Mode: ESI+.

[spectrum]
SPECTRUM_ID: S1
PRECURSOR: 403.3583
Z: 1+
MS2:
43.055 -> 9 "C3H7+";
55.054 -> 14 "C4H7+";
57.070 -> 17 "C4H9+";
67.054 -> 10 "C5H7+";
69.070 -> 21 "C5H9+";
71.086 -> 14 "C5H11+";
81.070 -> 19 "C6H9+";
83.085 -> 19 "C6H11+";
85.101 -> 8 "C6H13+";
93.070 -> 16 "C7H9+";
95.086 -> 19 "C7H11+";
97.100 -> 8 "C7H13+";
105.070 -> 9 "C8H9+";
109.099 -> 9;
119.085 -> 7 "C9H11+";
121.100 -> 17;
123.117 -> 8 "C9H15+";
135.115 -> 7;
137.132 -> 7 "C10H17+";
149.131 -> 9;
163.147 -> 10 "C12H19+";
177.164 -> 9 "C13H21+";
261.258 -> 14 "C19H33+";
291.232 -> 7 "C19H31O2+";
305.246 -> 10 "C20H33O2+";
319.263 -> 11 "C21H35O2+";
333.279 -> 11 "C22H37O2+";
403.356 -> 100 "C27H47O2+ (precursor)"
Annotation: Ion formula C27H47O2+; adduct and structure open. Estimated probability 1.00.

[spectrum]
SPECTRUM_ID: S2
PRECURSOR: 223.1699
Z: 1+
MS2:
41.039 -> 3;
43.054 -> 4;
55.018 -> 7 "C3H3O+";
55.055 -> 7 "C4H7+";
57.070 -> 5 "C4H9+";
67.054 -> 34 "C5H7+";
69.070 -> 4 "C5H9+";
77.038 -> 8 "C6H5+";
79.054 -> 34 "C6H7+";
81.070 -> 29 "C6H9+";
83.049 -> 3;
91.054 -> 15 "C7H7+";
93.070 -> 100 "C7H9+";
95.085 -> 18 "C7H11+";
105.069 -> 3;
107.085 -> 43 "C8H11+";
109.101 -> 9 "C8H13+";
117.070 -> 4;
119.084 -> 3;
121.064 -> 6 "C8H9O+";
121.101 -> 24 "C9H13+";
131.085 -> 9;
135.081 -> 18 "C9H11O+";
145.101 -> 4 "C11H13+";
149.095 -> 10;
161.133 -> 3;
163.148 -> 16 "C12H19+";
205.158 -> 4 "C14H21O+"
Annotation: Ion formula C14H23O2+; adduct and structure open. Estimated probability 1.00.

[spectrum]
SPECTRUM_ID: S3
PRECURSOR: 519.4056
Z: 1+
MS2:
57.070 -> 9 "C4H9+";
69.071 -> 7 "C5H9+";
81.070 -> 17 "C6H9+";
83.086 -> 8 "C6H11+";
95.086 -> 7 "C7H11+";
97.100 -> 10 "C7H13+";
109.100 -> 8 "C8H13+";
115.039 -> 6 "C5H7O3+";
161.132 -> 7 "C12H17+";
184.073 -> 8;
235.170 -> 6 "C15H23O2+";
277.216 -> 9 "C18H29O2+";
279.230 -> 6;
355.264 -> 8;
369.278 -> 11;
387.286 -> 7;
389.339 -> 12;
403.354 -> 7;
405.299 -> 9 "C25H41O4+";
405.368 -> 6;
447.360 -> 6;
455.385 -> 7;
465.371 -> 33 "C32H49O2+";
483.383 -> 28 "C32H51O3+";
484.381 -> 7;
501.393 -> 88 "C32H53O4+";
502.397 -> 10;
519.401 -> 100 "C32H55O5+ (precursor)"
Annotation: Tentative composition C32H55O5+. Estimated probability 0.69.

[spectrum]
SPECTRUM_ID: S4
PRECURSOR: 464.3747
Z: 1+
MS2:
67.054 -> 7 "C5H7+";
69.070 -> 5 "C5H9+";
81.070 -> 9 "C6H9+";
93.070 -> 19 "C7H9+";
95.085 -> 16 "C7H11+";
107.085 -> 18 "C8H11+";
109.101 -> 12 "C8H13+";
119.085 -> 4 "C9H11+";
121.101 -> 15 "C9H13+";
123.116 -> 7 "C9H15+";
131.085 -> 8 "C10H11+";
133.100 -> 4 "C10H13+";
135.080 -> 19 "C9H11O+";
145.100 -> 6 "C11H13+";
149.096 -> 22 "C10H13O+";
153.091 -> 21 "C9H13O2+";
161.132 -> 6 "C12H17+";
163.148 -> 58 "C12H19+";
167.106 -> 24 "C10H15O2+";
177.163 -> 6 "C13H21+";
181.122 -> 4 "C11H17O2+";
187.147 -> 32 "C14H19+";
205.158 -> 63 "C14H21O+";
223.169 -> 100 "C14H23O2+";
393.313 -> 4 "C28H41O+";
411.325 -> 10 "C28H43O2+";
429.335 -> 5 "C28H45O3+";
447.346 -> 11 "C28H47O4+"
Annotation: Tentative composition C28H50NO4+. Estimated probability 0.89.

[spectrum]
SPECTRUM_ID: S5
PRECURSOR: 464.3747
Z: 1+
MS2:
67.055 -> 13 "C5H7+";
69.069 -> 7 "C5H9+";
81.070 -> 17 "C6H9+";
83.085 -> 7 "C6H11+";
93.070 -> 26 "C7H9+";
95.086 -> 15 "C7H11+";
107.085 -> 17 "C8H11+";
109.101 -> 14 "C8H13+";
119.085 -> 6 "C9H11+";
121.101 -> 14 "C9H13+";
123.116 -> 7 "C9H15+";
131.086 -> 6 "C10H11+";
135.080 -> 22 "C9H11O+";
139.075 -> 7 "C8H11O2+";
145.101 -> 6 "C11H13+";
149.096 -> 26 "C10H13O+";
153.091 -> 22 "C9H13O2+";
161.132 -> 8 "C12H17+";
163.148 -> 67 "C12H19+";
167.106 -> 30 "C10H15O2+";
177.163 -> 10 "C13H21+";
187.148 -> 33 "C14H19+";
205.158 -> 72 "C14H21O+";
223.169 -> 100 "C14H23O2+";
401.343 -> 7;
411.326 -> 16 "C28H43O2+";
429.336 -> 9 "C28H45O3+";
447.346 -> 17 "C28H47O4+"
Annotation: Tentative composition C28H50NO4+. Estimated probability 0.89.

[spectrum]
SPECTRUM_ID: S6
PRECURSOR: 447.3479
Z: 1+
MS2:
55.054 -> 5 "C4H7+";
57.070 -> 6 "C4H9+";
69.070 -> 6 "C5H9+";
71.085 -> 6 "C5H11+";
81.070 -> 8 "C6H9+";
83.085 -> 7 "C6H11+";
97.101 -> 10 "C7H13+";
105.070 -> 6 "C8H9+";
121.101 -> 9 "C9H13+";
147.116 -> 6 "C11H15+";
161.133 -> 6 "C12H17+";
175.148 -> 5 "C13H19+";
205.160 -> 6;
231.174 -> 6 "C16H23O+";
231.207 -> 5;
263.201 -> 5 "C17H27O2+";
277.215 -> 6 "C18H29O2+";
319.261 -> 9;
331.262 -> 5 "C22H35O2+";
333.277 -> 6;
369.313 -> 6;
387.324 -> 11;
393.316 -> 12 "C28H41O+";
401.338 -> 15;
411.325 -> 35 "C28H43O2+";
412.331 -> 5;
429.336 -> 23 "C28H45O3+";
447.345 -> 100 "C28H47O4+ (precursor)"
Annotation: Ion formula C28H47O4+; adduct and structure open. Estimated probability 0.97.

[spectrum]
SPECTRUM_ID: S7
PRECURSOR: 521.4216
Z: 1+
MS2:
55.055 -> 13 "C4H7+";
57.070 -> 11 "C4H9+";
67.055 -> 7 "C5H7+";
69.070 -> 14 "C5H9+";
71.086 -> 9 "C5H11+";
81.070 -> 11 "C6H9+";
83.049 -> 10 "C5H7O+";
83.086 -> 21 "C6H11+";
95.086 -> 16 "C7H11+";
97.101 -> 26 "C7H13+";
101.060 -> 54 "C5H9O2+";
109.101 -> 11 "C8H13+";
111.044 -> 100 "C6H7O2+";
111.117 -> 15 "C8H15+";
123.117 -> 7 "C9H15+";
129.054 -> 50 "C6H9O3+";
177.163 -> 6 "C13H21+";
223.169 -> 12 "C14H23O2+";
245.227 -> 11 "C18H29+";
263.236 -> 12 "C18H31O+";
357.352 -> 7 "C26H45+";
375.361 -> 19 "C26H47O+";
391.356 -> 9 "C26H47O2+";
405.370 -> 6;
467.387 -> 12 "C32H51O2+";
485.398 -> 14 "C32H53O3+";
503.408 -> 29 "C32H55O4+";
521.418 -> 25 "C32H57O5+ (precursor)"
Annotation: Formula only (level 4): ion C32H57O5+; adduct uncertain.

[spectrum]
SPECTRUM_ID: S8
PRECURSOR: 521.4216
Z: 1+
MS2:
55.055 -> 10 "C4H7+";
57.070 -> 21 "C4H9+";
67.055 -> 11 "C5H7+";
69.071 -> 14;
71.085 -> 13 "C5H11+";
81.070 -> 22 "C6H9+";
83.050 -> 21 "C5H7O+";
83.086 -> 21 "C6H11+";
95.086 -> 19 "C7H11+";
97.101 -> 31 "C7H13+";
101.060 -> 52 "C5H9O2+";
109.101 -> 14 "C8H13+";
111.044 -> 100 "C6H7O2+";
111.117 -> 16 "C8H15+";
121.101 -> 11 "C9H13+";
123.117 -> 12 "C9H15+";
129.055 -> 52 "C6H9O3+";
184.073 -> 12 "C9H12O4+•";
223.168 -> 16 "C14H23O2+";
263.237 -> 9 "C18H31O+";
343.263 -> 11;
375.361 -> 21 "C26H47O+";
391.355 -> 15 "C26H47O2+";
405.372 -> 12 "C27H49O2+";
467.387 -> 21 "C32H51O2+";
485.400 -> 25 "C32H53O3+";
503.409 -> 49 "C32H55O4+";
521.416 -> 28 "C32H57O5+ (precursor)"
Annotation: Level 4: C32H57O5+.

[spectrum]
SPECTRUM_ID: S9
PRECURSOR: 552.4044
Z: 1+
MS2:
60.081 -> 2;
86.097 -> 5 "C5H12N+";
104.107 -> 91 "C5H14NO+";
125.000 -> 2;
184.074 -> 85 "C5H15NO4P+";
185.076 -> 2;
258.110 -> 2;
534.391 -> 15 "C28H57NO6P+";
535.394 -> 2;
552.403 -> 100 "C28H59NO7P+ (precursor)"
Annotation: Lipid: LPC 20:0 (C28H58NO7P, [M+H]+).

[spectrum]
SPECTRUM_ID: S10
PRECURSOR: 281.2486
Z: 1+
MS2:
41.039 -> 8 "C3H5+";
43.055 -> 53 "C3H7+";
55.055 -> 52 "C4H7+";
57.034 -> 7 "C3H5O+";
57.070 -> 99 "C4H9+";
67.055 -> 36 "C5H7+";
69.070 -> 69 "C5H9+";
71.086 -> 100 "C5H11+";
79.054 -> 9 "C6H7+";
81.070 -> 70 "C6H9+";
83.086 -> 52 "C6H11+";
85.065 -> 5 "C5H9O+";
85.101 -> 27 "C6H13+";
91.054 -> 6 "C7H7+";
93.070 -> 16 "C7H9+";
95.086 -> 64 "C7H11+";
97.101 -> 25 "C7H13+";
105.070 -> 7 "C8H9+";
107.085 -> 15 "C8H11+";
109.101 -> 27 "C8H13+";
111.116 -> 7 "C8H15+";
119.086 -> 10 "C9H11+";
121.101 -> 8 "C9H13+";
123.117 -> 16 "C9H15+";
133.101 -> 9 "C10H13+";
135.117 -> 8 "C10H15+";
137.132 -> 5 "C10H17+";
147.117 -> 5 "C11H15+"
Annotation: Ion formula C18H33O2+; adduct and structure open. Likely class: Fatty Acyls. Estimated probability 1.00.

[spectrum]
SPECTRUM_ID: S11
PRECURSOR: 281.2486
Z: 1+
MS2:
41.039 -> 6 "C3H5+";
43.055 -> 55 "C3H7+";
55.054 -> 57 "C4H7+";
57.033 -> 5 "C3H5O+";
57.070 -> 100 "C4H9+";
67.054 -> 37 "C5H7+";
69.070 -> 72 "C5H9+";
71.049 -> 5 "C4H7O+";
71.086 -> 98 "C5H11+";
73.065 -> 5 "C4H9O+";
79.054 -> 10 "C6H7+";
81.070 -> 75 "C6H9+";
83.085 -> 58 "C6H11+";
85.101 -> 26 "C6H13+";
91.054 -> 7 "C7H7+";
93.070 -> 12 "C7H9+";
95.086 -> 70 "C7H11+";
97.101 -> 33 "C7H13+";
105.069 -> 7;
107.085 -> 12 "C8H11+";
109.101 -> 29 "C8H13+";
111.116 -> 8 "C8H15+";
119.085 -> 9 "C9H11+";
121.101 -> 9 "C9H13+";
123.116 -> 16 "C9H15+";
133.100 -> 10 "C10H13+";
147.116 -> 8 "C11H15+";
161.132 -> 4
Annotation: Ion formula C18H33O2+; adduct and structure open. Likely class: Fatty Acyls. Estimated probability 1.00.

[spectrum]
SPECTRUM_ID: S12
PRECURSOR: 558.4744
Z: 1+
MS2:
57.070 -> 5 "C4H9+";
69.069 -> 3;
71.086 -> 4 "C5H11+";
81.070 -> 3;
83.086 -> 11 "C6H11+";
95.086 -> 4 "C7H11+";
97.101 -> 14 "C7H13+";
109.101 -> 5 "C8H13+";
111.116 -> 6 "C8H15+";
123.117 -> 4;
125.133 -> 5 "C9H17+";
139.112 -> 3;
139.148 -> 3;
141.128 -> 3;
155.106 -> 3;
155.143 -> 4;
163.147 -> 3;
165.127 -> 4 "C11H17O+";
167.143 -> 3;
179.143 -> 4;
189.162 -> 3;
193.158 -> 5 "C13H21O+";
207.174 -> 4;
245.226 -> 12 "C18H29+";
253.252 -> 2;
263.237 -> 26 "C18H31O+";
281.248 -> 100 "C18H33O2+";
282.251 -> 9
Annotation: Ion C32H64NO6+, likely [M+NH4]+ of C32H60O6; structure open. Estimated probability 0.79.

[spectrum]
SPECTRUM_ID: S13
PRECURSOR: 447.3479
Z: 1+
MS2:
46.065 -> 6;
67.055 -> 6 "C5H7+";
81.069 -> 4 "C6H9+";
83.086 -> 4 "C6H11+";
86.099 -> 4;
95.085 -> 7 "C7H11+";
109.101 -> 7 "C8H13+";
119.085 -> 5 "C9H11+";
123.117 -> 4 "C9H15+";
133.099 -> 5;
145.100 -> 6;
147.116 -> 5 "C11H15+";
151.110 -> 5;
159.116 -> 5 "C12H15+";
161.132 -> 16 "C12H17+";
173.133 -> 5 "C13H17+";
243.210 -> 5 "C18H27+";
317.246 -> 5;
327.238 -> 4;
383.330 -> 25 "C27H43O+";
384.333 -> 5;
387.325 -> 11 "C26H43O2+";
393.314 -> 5 "C28H41O+";
401.340 -> 42 "C27H45O2+";
402.344 -> 8;
411.325 -> 26 "C28H43O2+";
429.337 -> 30 "C28H45O3+";
447.344 -> 100 "C28H47O4+ (precursor)"
Annotation: Ion formula C28H47O4+; adduct and structure open. Estimated probability 0.96.

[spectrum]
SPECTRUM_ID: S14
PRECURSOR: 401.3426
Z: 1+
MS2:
57.070 -> 16 "C4H9+";
71.085 -> 13 "C5H11+";
81.070 -> 10 "C6H9+";
83.086 -> 11 "C6H11+";
95.085 -> 16 "C7H11+";
97.065 -> 65 "C6H9O+";
109.065 -> 9 "C7H9O+";
109.101 -> 8 "C8H13+";
119.085 -> 7 "C9H11+";
125.060 -> 9 "C7H9O2+";
147.116 -> 8 "C11H15+";
149.096 -> 9 "C10H13O+";
159.117 -> 9 "C12H15+";
175.111 -> 6 "C12H15O+";
177.127 -> 52 "C12H17O+";
203.143 -> 7 "C14H19O+";
207.210 -> 9 "C15H27+";
215.143 -> 7 "C15H19O+";
217.158 -> 6 "C15H21O+";
229.158 -> 8 "C16H21O+";
253.193 -> 7;
257.189 -> 11 "C18H25O+";
271.204 -> 10;
287.273 -> 7 "C21H35+";
365.319 -> 23 "C27H41+";
383.330 -> 100 "C27H43O+";
384.334 -> 9;
401.341 -> 64 "C27H45O2+ (precursor)"
Annotation: Ion formula C27H45O2+; adduct and structure open. Likely class: Steroids and steroid derivatives. Estimated probability 1.00.

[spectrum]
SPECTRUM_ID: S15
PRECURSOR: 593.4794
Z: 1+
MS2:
67.054 -> 15 "C5H7+";
81.071 -> 14 "C6H9+";
85.101 -> 12 "C6H13+";
95.085 -> 28 "C7H11+";
97.101 -> 17 "C7H13+";
123.116 -> 15 "C9H15+";
137.130 -> 10;
139.113 -> 12;
151.148 -> 12 "C11H19+";
155.107 -> 10 "C9H15O2+";
171.101 -> 14 "C9H15O3+";
277.216 -> 16 "C18H29O2+";
279.232 -> 32 "C18H31O2+";
280.237 -> 15;
295.225 -> 12;
305.246 -> 19;
389.341 -> 25 "C26H45O2+";
391.354 -> 12;
403.355 -> 26 "C27H47O2+";
427.356 -> 19;
445.368 -> 37 "C29H49O3+";
461.362 -> 21 "C29H49O4+";
463.376 -> 27;
539.443 -> 25;
557.455 -> 100 "C36H61O4+";
558.455 -> 26;
575.465 -> 61 "C36H63O5+";
576.467 -> 10
Annotation: Ion formula C36H65O6+; adduct and structure open. Estimated probability 0.94.

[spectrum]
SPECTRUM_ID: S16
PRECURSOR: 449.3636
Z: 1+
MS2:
57.071 -> 4 "C4H9+";
69.070 -> 6 "C5H9+";
81.070 -> 6 "C6H9+";
83.086 -> 5 "C6H11+";
95.085 -> 8 "C7H11+";
109.102 -> 7 "C8H13+";
135.117 -> 4 "C10H15+";
173.133 -> 5 "C13H17+";
175.148 -> 4 "C13H19+";
247.243 -> 4;
301.251 -> 4;
305.246 -> 5 "C20H33O2+";
315.232 -> 5;
315.267 -> 4 "C22H35O+";
319.262 -> 5 "C21H35O2+";
367.335 -> 4 "C27H43+";
371.329 -> 5;
385.346 -> 7 "C27H45O+";
387.325 -> 16 "C26H43O2+";
389.341 -> 83 "C26H45O2+";
390.345 -> 11;
395.331 -> 16 "C28H43O+";
403.356 -> 33 "C27H47O2+";
413.341 -> 100 "C28H45O2+";
414.343 -> 11;
431.352 -> 27 "C28H47O3+";
432.355 -> 4;
449.360 -> 23 "C28H49O4+ (precursor)"
Annotation: Ion formula C28H49O4+; adduct and structure open. Estimated probability 0.97.

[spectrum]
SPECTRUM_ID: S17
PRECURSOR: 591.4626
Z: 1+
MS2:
67.055 -> 8 "C5H7+";
81.070 -> 18 "C6H9+";
83.086 -> 5 "C6H11+";
95.086 -> 16 "C7H11+";
97.101 -> 8 "C7H13+";
109.101 -> 13 "C8H13+";
123.116 -> 11 "C9H15+";
137.133 -> 14 "C10H17+";
147.116 -> 5;
151.148 -> 6 "C11H19+";
161.132 -> 5 "C12H17+";
171.102 -> 5 "C9H15O3+";
195.138 -> 6 "C12H19O2+";
209.154 -> 8 "C13H21O2+";
243.210 -> 5 "C18H27+";
261.221 -> 6 "C18H29O+";
279.231 -> 100 "C18H31O2+";
280.235 -> 6;
295.226 -> 8 "C18H31O3+";
403.356 -> 6 "C27H47O2+";
447.347 -> 12 "C28H47O4+";
451.343 -> 7 "C27H47O5+";
461.360 -> 6;
537.427 -> 5;
555.439 -> 15 "C36H59O4+";
556.443 -> 5;
573.450 -> 19 "C36H61O5+";
591.457 -> 29 "C36H63O6+ (precursor)"
Annotation: Tentative composition C36H63O6+. Estimated probability 0.80.

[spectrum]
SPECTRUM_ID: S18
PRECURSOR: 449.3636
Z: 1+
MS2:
57.070 -> 5 "C4H9+";
67.055 -> 8 "C5H7+";
69.070 -> 6 "C5H9+";
81.070 -> 10 "C6H9+";
93.069 -> 4 "C7H9+";
95.086 -> 6 "C7H11+";
97.100 -> 4 "C7H13+";
109.101 -> 7 "C8H13+";
123.117 -> 9 "C9H15+";
149.134 -> 5;
173.133 -> 4 "C13H17+";
187.148 -> 7 "C14H19+";
247.241 -> 4 "C18H31+";
277.218 -> 6;
291.232 -> 6 "C19H31O2+";
305.246 -> 5 "C20H33O2+";
307.263 -> 4 "C20H35O2+";
319.264 -> 6;
387.324 -> 16 "C26H43O2+";
389.341 -> 91 "C26H45O2+";
390.344 -> 9;
395.330 -> 17 "C28H43O+";
403.356 -> 37 "C27H47O2+";
404.359 -> 5;
413.341 -> 100 "C28H45O2+";
414.344 -> 10;
431.352 -> 31 "C28H47O3+";
449.361 -> 20 "C28H49O4+ (precursor)"
Annotation: Ion formula C28H49O4+; adduct and structure open. Estimated probability 0.97.

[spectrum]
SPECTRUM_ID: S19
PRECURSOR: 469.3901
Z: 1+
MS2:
57.070 -> 7 "C4H9+";
67.054 -> 7 "C5H7+";
69.070 -> 10 "C5H9+";
71.086 -> 8 "C5H11+";
81.070 -> 9 "C6H9+";
83.086 -> 13 "C6H11+";
95.085 -> 10 "C7H11+";
97.101 -> 8 "C7H13+";
109.101 -> 11 "C8H13+";
111.117 -> 8 "C8H15+";
121.100 -> 5 "C9H13+";
123.117 -> 9 "C9H15+";
133.102 -> 5 "C10H13+";
137.131 -> 5;
151.111 -> 10 "C10H15O+";
263.272 -> 5 "C19H35+";
265.219 -> 5;
279.231 -> 9 "C18H31O2+";
387.361 -> 7 "C27H47O+";
391.356 -> 100 "C26H47O2+";
392.361 -> 13;
397.347 -> 15 "C28H45O+";
405.373 -> 45 "C27H49O2+";
406.375 -> 6;
415.356 -> 91 "C28H47O2+";
416.360 -> 16;
433.367 -> 46 "C28H49O3+";
434.370 -> 6
Annotation: Formula only (level 4): C28H52O5, [M+H]+.

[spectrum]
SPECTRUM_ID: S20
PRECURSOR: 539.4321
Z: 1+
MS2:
46.065 -> 12;
57.071 -> 10 "C4H9+";
69.070 -> 10 "C5H9+";
71.086 -> 7 "C5H11+";
81.070 -> 13 "C6H9+";
83.086 -> 7;
95.085 -> 11 "C7H11+";
97.101 -> 9 "C7H13+";
109.101 -> 7 "C8H13+";
115.039 -> 13 "C5H7O3+";
121.102 -> 13 "C9H13+";
163.148 -> 8 "C12H19+";
177.164 -> 8 "C13H21+";
187.147 -> 8 "C14H19+";
205.159 -> 7 "C14H21O+";
223.169 -> 16 "C14H23O2+";
263.236 -> 9 "C18H31O+";
265.214 -> 7;
281.245 -> 12;
391.355 -> 100 "C26H47O2+";
392.359 -> 19;
457.405 -> 6 "C31H53O2+";
467.385 -> 6;
485.398 -> 16 "C32H53O3+";
486.404 -> 10;
503.409 -> 18 "C32H55O4+";
504.414 -> 7;
521.421 -> 15 "C32H57O5+"
Annotation: Ion C32H59O6+, likely [M+H]+ of C32H58O6; structure open. Estimated probability 0.82.

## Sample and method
Organism or sample type: Homo sapiens
MS platform: 6545 Q-TOF LC/MS
Sample metadata: dose: 30 uL injection
Dataset: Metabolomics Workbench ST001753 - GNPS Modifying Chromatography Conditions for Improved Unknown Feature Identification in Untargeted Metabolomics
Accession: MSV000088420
